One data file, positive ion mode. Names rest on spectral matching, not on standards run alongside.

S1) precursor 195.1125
strong (>30%): 149.1074 [C9H13N2+ (CH2O2 lost)] 195.1123 [C10H15N2O2+ (precursor)] 177.1024 [C10H13N2O+ (H2O lost)]
medium (5-30%): 123.0916 [C7H11N2+ (C3H4O2 lost)]
weak (<5%): 136.0475 70.0654 139.0865 177.0547 135.0437 122.0836
-> Ion formula C10H15N2O2+; adduct and structure open. tR 8.6 min.
Possible structures for C10H14N2O2 [M+H]+ (probability): 11% 3-ethyl-4-(1H-imidazol-5-ylmethyl)oxolan-2-one, CCC1C(=O)OCC1Cc1cnc[nH]1; 7% Laccarin, CC(O)=C1C(O)=NC2C1=NCCC2C; 4% 3-(4,5,6,7-tetrahydro-1H-benzimidazol-2-yl)propanoic acid, O=C(O)CCc1nc2c([nH]1)CCCC2; 78% none of these

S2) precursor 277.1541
strong (>30%): 136.0757 [C8H10NO+ (C7H11NO2 lost)] 107.0491 [C7H7O+ (C8H14N2O2 lost)] 277.1541 [C15H21N2O3+ (precursor)]
medium (5-30%): 86.0965 [C5H12N+ (C10H9NO3 lost)] 171.1128 [C8H15N2O2+ (C7H6O lost)] 249.1596 [C14H21N2O2+ (CO lost)] 204.1383 [C13H18NO+ (C2H3NO2 lost)] 119.0491 [C8H7O+ (C7H14N2O2 lost)] 91.0542 [C7H7+ (C8H14N2O3 lost)] 232.1335 [C14H18NO2+ (CH3NO lost)] 114.0912 [C6H12NO+ (C9H9NO2 lost)] 121.0647 [C8H9O+ (C7H12N2O2 lost)]
weak (<5%): 100.0216 72.0446 [C3H6NO+] 147.0440 [C9H7O2+ (C6H14N2O lost)]
-> Level 2: Cyclo(Tyr-Leu) | C15H20N2O3 | [M+H]+ | CC(C)CC1NC(=O)C(Cc2ccc(O)cc2)NC1=O Isomers are not excluded. tR 8.5 min.

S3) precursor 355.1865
strong (>30%): 355.1867 [C17H27N2O6+ (precursor)] 211.1441 [C11H19N2O2+ (C6H8O4 lost)] 309.1801 [C16H25N2O4+ (CH2O2 lost)] 212.1281 [C11H18NO3+ (C6H9NO3 lost)] 319.1650 [C17H23N2O4+ (2 H2O lost)] 194.1176 [C11H16NO2+ (C6H11NO4 lost)] 70.0654 [C4H8N+]
medium (5-30%): 139.0866 [C7H11N2O+] 97.0284 [C5H5O2+] 86.0965 [C5H12N+] 337.1757 [C17H25N2O5+ (H2O lost)] 223.1443 [C12H19N2O2+ (C5H8O4 lost)] 166.1226 [C10H16NO+ (C7H11NO5 lost)] 167.0816 [C8H11N2O2+ (C9H16O4 lost)] 221.1284 [C12H17N2O2+ (C5H10O4 lost)] 81.0336 [C5H5O+] 99.0440 [C5H7O2+] 307.1652 [C16H23N2O4+ (CH4O2 lost)] 138.0552 [C7H8NO2+]
weak (<5%): 84.0444 [C4H6NO+] 97.0648 [C6H9O+] 110.0601 [C6H8NO+] 98.0602 [C5H8NO+] 164.1073 [C10H14NO+ (C7H13NO5 lost)] 111.0441 84.0809 291.1674 183.1492 109.0282 209.1284 235.1073 182.1177 98.0961 156.0651 125.0707 138.1275
-> C17H27N2O6+; most likely C17H26N2O6 as [M+H]+. No structure assigned. tR 8.4 min.
Possible structures for C17H26N2O6 [M+H]+ (probability): 26% CC(C)CC1C(=O)N2CCCC2C2(O)OC(C(=O)O)(C(C)C)C(=O)N12; 74% none of these

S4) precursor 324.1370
strong (>30%): 106.0652 [C7H8N+] 324.1373 [C15H22N3O3S+ (precursor)] 307.1103 [C15H19N2O3S+ (NH3 lost)] 174.0584 [C7H12NO2S+ (C8H10N2O lost)] 160.0428 [C6H10NO2S+ (C9H12N2O lost)] 128.0529 [C6H10NS+ (C9H12N2O3 lost)] 175.0866 [C10H11N2O+ (C5H11NO2S lost)] 147.0917 [C9H11N2+ (C6H11NO3S lost)]
medium (5-30%): 189.0693 [C7H13N2O2S+ (C8H9NO lost)] 279.1156 [C14H19N2O2S+ (CH3NO lost)] 91.0543 [C7H7+] 114.0372 [C5H8NS+] 151.0867 [C8H11N2O+ (C7H11NO2S lost)] 134.0601 [C8H8NO+ (C7H14N2O2S lost)] 163.1077 [C6H15N2O3+ (C9H7NS lost)] 191.0848 [C7H15N2O2S+ (C8H7NO lost)] 216.0842 [C13H14NS+ (C2H8N2O3 lost)] 87.0264 [C4H7S+] 261.1053 [C14H17N2OS+ (CH5NO2 lost)] 100.0393 [C4H6NO2+] 132.0808 [C9H10N+ (C6H12N2O3S lost)] 130.0681 [C6H12NS+ (C9H10N2O3 lost)] 262.0892 [C14H16NO2S+ (CH6N2O lost)] 306.1261 [C15H20N3O2S+ (H2O lost)] 146.0631 [C6H12NOS+ (C9H10N2O2 lost)]
weak (<5%): 148.0755 [C9H10NO+ (C6H12N2O2S lost)] 289.1004 [C15H17N2O2S+ (H2O + NH3 lost)] 116.0706 [C5H10NO2+] 70.0654 [C4H8N+] 79.0545 [C6H7+] 118.0650 [C8H8N+] 227.1177 105.0698 250.0895 278.1317 115.0215
-> Ion formula C15H22N3O3S+; adduct and structure open. Class: Carboxylic acids and derivatives. tR 8.4 min.

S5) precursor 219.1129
strong (>30%): 120.0808 [C8H10N+ (C4H5NO2 lost)]
medium (5-30%): 219.1131 [C12H15N2O2+ (precursor)] 146.0964 [C10H12N+ (C2H3NO2 lost)] 191.1179 [C11H15N2O+ (CO lost)] 174.0913 [C11H12NO+ (CH3NO lost)]
weak (<5%): 128.0579 72.0447 91.0542
-> Ion formula C12H15N2O2+; adduct and structure open. Class: Carboxylic acids and derivatives. tR 8.4 min.

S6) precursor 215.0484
strong (>30%): 169.0608 [C7H9N2O3+ (CH2S lost)] 125.0710 [C6H9N2O+ (C2H2O2S lost)]
medium (5-30%): 215.0486 [C8H11N2O3S+ (precursor)]
weak (<5%): 197.0710 97.0760 [C5H9N2+ (C3H2O3S lost)] 141.0658 [C6H9N2O2+ (C2H2OS lost)] 151.0502 145.1336 86.0965
-> Ion formula probably C8H11N2O3S+. tR 8.4 min.

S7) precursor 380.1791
strong (>30%): 380.1795 [C16H27N3NaO6+ (precursor)]
medium (5-30%): 283.1261 [C11H20N2NaO5+ (C5H7NO lost)] 170.0424 [C5H9NNaO4+] 237.1210 [C10H18N2NaO3+ (C6H9NO3 lost)] 138.0526 [C5H9NNaO2+] 362.1689 [C16H25N3NaO5+ (H2O lost)]
weak (<5%): 187.1077 [C8H15N2O3+ (C8H12NNaO3 lost)] 265.1160 [C11H18N2NaO4+ (C5H9NO2 lost)] 89.0597 [C4H9O2+] 152.0317 [C5H7NNaO3+] 72.0811 [C4H10N+] 253.1159 [C10H18N2NaO4+ (C6H9NO2 lost)] 350.1693 [C15H25N3NaO5+ (CH2O lost)] 251.1362 [C11H20N2NaO3+ (C5H7NO3 lost)] 133.0855 [C6H13O3+] 120.0806 [C8H10N+] 86.0965 [C5H12N+] 70.0653 [C4H8N+] 140.0318 [C4H7NNaO3+] 106.0651 [C7H8N+] 207.1105 154.0841 352.1852 160.0428 219.1102 73.0288 141.1026 215.1029 166.0865
-> C16H27N3NaO6+; most likely C16H27N3O6 as [M+Na]+. No structure assigned. tR 8.6 min.

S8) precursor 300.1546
strong (>30%): 86.0965 [C5H12N+] 132.1019 [C6H14NO2+ (C7H8N2O3 lost)]
medium (5-30%): 84.0445 [C4H6NO+] 197.1284 [C10H17N2O2+ (C3H5NO3 lost)] 141.0658 [C6H9N2O2+ (C7H13NO3 lost)] 169.0608 [C7H9N2O3+ (C6H13NO2 lost)] 189.1234 [C8H17N2O3+ (C5H5NO2 lost)] 143.1179 [C7H15N2O+ (C6H7NO4 lost)] 211.1078 [C10H15N2O3+ (C3H7NO2 lost)] 141.1021 [C7H13N2O+ (C6H9NO4 lost)]
weak (<5%): 96.0444 113.0709 254.1499 225.1236
-> Ion formula C13H22N3O5+; adduct and structure open. tR 8.5 min.

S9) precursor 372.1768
strong (>30%): 86.0965 [C5H12N+] 84.0445 [C4H6NO+] 132.1019 [C6H14NO2+]
medium (5-30%): 148.0604 [C5H10NO4+] 102.0549 [C4H8NO2+] 197.1283 [C10H17N2O2+ (C6H9NO5 lost)] 130.0498 [C5H8NO3+] 129.0658 [C5H9N2O2+] 195.0764 [C9H11N2O3+ (C7H15NO4 lost)] 241.0818 [C10H13N2O5+ (C6H13NO2 lost)] 167.0815 [C8H11N2O2+] 213.0870 [C9H13N2O4+ (C7H13NO3 lost)]
weak (<5%): 243.1330 [C11H19N2O4+ (C5H7NO3 lost)] 160.0426 225.1230 114.0373 106.0652
-> Ion formula C16H26N3O7+; adduct and structure open. Class: Carboxylic acids and derivatives. tR 8.6 min.
Possible structures for C16H27N3O8 [M+H-H2O]+ (probability): 10% Glu-Glu-Leu, CC(C)CC(NC(=O)C(CCC(=O)O)NC(=O)C(N)CCC(=O)O)C(=O)O; 4% Glu-Glu-Ile, CCC(C)C(NC(=O)C(CCC(=O)O)NC(=O)C(N)CCC(=O)O)C(=O)O; 86% none of these

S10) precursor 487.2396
strong (>30%): 245.1131 [C10H17N2O5+] 70.0654 [C4H8N+] 86.0965 [C5H12N+]
weak (<5%): 225.1236 148.0605 84.0444 160.0426
-> Ion formula C21H35N4O9+; adduct and structure open. Class: Polypeptides. tR 8.6 min.

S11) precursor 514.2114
strong (>30%): 106.0651 [C7H8N+] 324.1371 174.0583 [C7H12NO2S+]
medium (5-30%): 128.0528 [C6H10NS+] 191.0845 [C7H15N2O2S+] 514.2117 [C25H32N5O5S+ (precursor)] 307.1101 175.0866 [C10H11N2O+] 147.0917 [C9H11N2+] 279.1139 381.1594 [C17H25N4O4S+ (C8H7NO lost)] 163.0866 [C9H11N2O+]
weak (<5%): 118.0650 [C8H8N+] 160.0426 [C6H10NO2S+] 222.0915 190.0974 [C10H12N3O+] 100.0393 [C4H6NO2+] 151.0866 [C8H11N2O+] 146.0612 189.0692 79.0544 278.1301 306.1243 134.0600 323.1499 261.1052 194.0963 130.0685 91.0542 496.2018 251.1179 132.0807
-> C25H32N5O5S+; most likely C25H31N5O5S as [M+H]+. No structure assigned. tR 8.4 min.
Possible structures for C25H31N5O5S [M+H]+ (probability): 11% CC1(C)SC(CNC(=O)C(NC(=O)CNC(=O)C(N)c2ccccc2)c2ccccc2)NC1C(=O)O (in silico); 89% none of these

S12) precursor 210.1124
strong (>30%): 151.0754 [C9H11O2+ (C2H5NO lost)]
medium (5-30%): 119.0492 [C8H7O+ (C3H9NO2 lost)] 91.0542 [C7H7+ benzyl/tropylium]
weak (<5%): 168.1019 [C9H14NO2+ (C2H2O lost)] 95.0492 [C6H7O+ (C5H9NO2 lost)] 210.1125 [C11H16NO3+ (precursor)] 137.0598 [C8H9O2+ (C3H7NO lost)]
-> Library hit: COc1cc(CCNC(C)=O)ccc1O; C11H15NO3; [M+H]+. No standard was run, so an isomer is possible. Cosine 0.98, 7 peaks. tR 8.4 min.

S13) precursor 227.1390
strong (>30%): 86.0965 [C5H12N+ (C6H7NO3 lost)] 227.1388 [C11H19N2O3+ (precursor)] 86.0601 [C4H8NO+ (C7H11NO2 lost)]
medium (5-30%): 181.1336 [C10H17N2O+ (CH2O2 lost)] 114.0549 [C5H8NO2+ (C6H11NO lost)] 153.1386 [C9H17N2+ (C2H2O3 lost)] 199.0871 70.0654 [C4H8N+ (C7H11NO3 lost)] 123.0805 [C8H11O+ (C3H8N2O2 lost)] 199.1443 [C10H19N2O2+ (CO lost)]
weak (<5%): 84.0445 [C4H6NO+ (C7H13NO2 lost)] 114.0913 [C6H12NO+ (C5H7NO2 lost)] 136.1119 [C9H14N+ (C2H5NO3 lost)] 97.0397 209.1289 96.0442 142.0320 166.0684 124.1122 109.0646
-> C11H19N2O3+; most likely C11H18N2O3 as [M+H]+. No structure assigned. Class: Carboxylic acids and derivatives. tR 8.4 min.
Possible structures for C11H18N2O3 [M+H]+ (probability): 27% CC(C)CC1NC(=O)C2C(O)CCN2C1=O; 12% cyclo(L-Leu-L-4-Hyp), CC(C)CC1NC(=O)C2CC(O)CN2C1=O; 9% cyclo(2-Hydroxy-Pro-Leu), CC(C)CC1NC(=O)C2(O)CCCN2C1=O; 6% CCC(C)C1NC(=O)C2C(O)CCN2C1=O; 6% CC(C)CC1N=C(O)C2CCC(O)N2C1=O; 40% none of these

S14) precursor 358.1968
strong (>30%): 86.0965 [C5H12N+] 116.0706 [C5H10NO2+]
medium (5-30%): 160.0427 70.0654 [C4H8N+] 106.0651 [C7H8N+] 114.0372 225.1236 [C11H17N2O3+ (C5H11NO3 lost)] 87.0263
weak (<5%): 174.0580 324.1362 112.0393 180.1134 226.1186 128.0529 229.1547 333.0893 91.0542 191.0845 161.0459
-> C16H28N3O6+; most likely C16H27N3O6 as [M+H]+. No structure assigned. tR 8.5 min.

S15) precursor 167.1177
strong (>30%): 167.1179 [C9H15N2O+ (precursor)] 137.1073 [C8H13N2+ (CH2O lost)] 149.1074 [C9H13N2+ (H2O lost)]
medium (5-30%): 84.9598
weak (<5%): 136.0995 124.0994 102.9702 134.0838 120.9808 121.0841 122.0835 139.0866 109.0760 123.0917 138.0787
-> Ion formula C9H15N2O+; adduct and structure open. tR 8.5 min.

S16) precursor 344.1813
strong (>30%): 86.0965 [C5H12N+] 132.1019 [C6H14NO2+] 72.0811 [C4H10N+] 84.0445 [C4H6NO+] 74.0603 [C3H8NO+]
medium (5-30%): 140.0706 [C7H10NO2+] 120.0655 [C4H10NO3+] 118.0862 [C5H12NO2+] 102.0549 [C4H8NO2+] 197.1286 [C10H17N2O2+ (C5H9NO4 lost)] 185.0924 [C8H13N2O3+ (C7H13NO3 lost)] 181.0605 [C8H9N2O3+ (C7H17NO3 lost)] 326.1709 [C15H24N3O5+ (H2O lost)] 167.0815 [C8H11N2O2+ (C7H15NO4 lost)] 128.1069 [C7H14NO+] 106.0651 [C7H8N+] 213.0868 [C9H13N2O4+ (C6H13NO2 lost)] 88.0394 [C3H6NO2+]
weak (<5%): 70.0655 [C4H8N+] 227.0659 139.0864 195.0766 84.0808 199.0712 215.1392 112.0756 233.1498 152.0705 139.0499 182.1175 327.0835 107.0686 233.1134 187.1081 129.0658 150.0550
-> Ion formula C15H26N3O6+; adduct and structure open. tR 8.5 min.

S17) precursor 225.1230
strong (>30%): 86.0965 [C5H12N+ (C6H5NO3 lost)] 84.0445 [C4H6NO+ (C7H11NO2 lost)] 129.0659 [C5H9N2O2+ (C6H8O lost)] 197.1285 [C10H17N2O2+ (CO lost)]
weak (<5%): 182.0838 169.1336
-> Ion formula C11H17N2O3+; adduct and structure open. Class: Carboxylic acids and derivatives. tR 8.6 min.
Possible structures (probability): 14% Pyroglutamylleucine, CC(C)CC(NC(=O)C1CCC(=O)N1)C(=O)O as [M+H-H2O]+; 13% CC(C)CC1NC(=O)C(CCC(=O)O)NC1=O as [M+H-H2O]+; 3% CC(C)CC1NC(=O)C2CC(=O)CN2C1=O as [M+H]+ (in silico); 70% none of these

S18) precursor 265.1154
strong (>30%): 265.1162 [C11H18N2NaO4+ (precursor)] 152.0318 [C5H7NNaO3+ (C6H11NO lost)]
medium (5-30%): 250.0733
weak (<5%): 176.0682 [C8H11NNaO2+ (C3H7NO2 lost)] 86.0964 [C5H12N+ (C6H6NNaO4 lost)] 84.0447 [C4H6NO+ (C7H12NNaO3 lost)] 202.1637 70.0653 [C4H8N+ (C7H10NNaO4 lost)] 123.1170 [C9H15+ (C2H3N2NaO4 lost)] 175.0866 [C10H11N2O+ (CH7NaO3 lost)] 218.8648
-> Ion formula C11H18N2NaO4+; adduct and structure open. This ion alone may not settle the call. tR 8.6 min.

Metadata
Organism: Ampelomyces
Instrument: Q Exactive
Extract: methanol-water (1:1)
Method: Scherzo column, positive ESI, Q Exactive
Material: fungal Filtrate
Dataset: Tomato Endophyte Positive Mode
